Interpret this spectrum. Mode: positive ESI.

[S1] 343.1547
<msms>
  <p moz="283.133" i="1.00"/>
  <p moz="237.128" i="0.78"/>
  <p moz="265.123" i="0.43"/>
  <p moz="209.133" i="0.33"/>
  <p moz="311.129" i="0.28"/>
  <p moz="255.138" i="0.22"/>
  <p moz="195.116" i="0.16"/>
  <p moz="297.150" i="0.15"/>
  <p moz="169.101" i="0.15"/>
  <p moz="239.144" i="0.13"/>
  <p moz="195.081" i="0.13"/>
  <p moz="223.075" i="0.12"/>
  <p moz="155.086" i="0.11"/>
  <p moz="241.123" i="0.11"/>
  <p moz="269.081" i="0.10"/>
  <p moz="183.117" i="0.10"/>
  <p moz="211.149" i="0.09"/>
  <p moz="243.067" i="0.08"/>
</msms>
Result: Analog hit: Gibberellic acid | C=C1CC23CC1(O)CCC2C12C=CC(O)C(C)(C(=O)O1)C2C3C(=O)O | [M+H-H2O]+ | delta +14.0157 | +CH2. That gives C20H23O5+. The formula is firmer than the structure. Eluted at 2.3 min.
Annotated peaks: m/z 169.101 C13H13+ (loss of C7H10O5); m/z 183.117 C14H15+ (loss of C6H8O5); m/z 195.081 C14H11O+ (loss of C6H12O4); m/z 195.116 C15H15+ (loss of C5H8O5); m/z 209.133 C16H17+ (loss of C4H6O5); m/z 211.149 C16H19+ (loss of C4H4O5); m/z 237.128 C17H17O+ (loss of C3H6O4); m/z 239.144 C17H19O+ (loss of C3H4O4); m/z 255.138 C17H19O2+ (loss of C3H4O3); m/z 265.123 C18H17O2+ (loss of C2H6O3); m/z 283.133 C18H19O3+ (loss of C2H4O2)

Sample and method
Organism or sample type: Thapsia garganica
Preparation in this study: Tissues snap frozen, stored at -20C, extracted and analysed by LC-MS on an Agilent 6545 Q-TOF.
Title: Thapsia Chemical Defense
Accession: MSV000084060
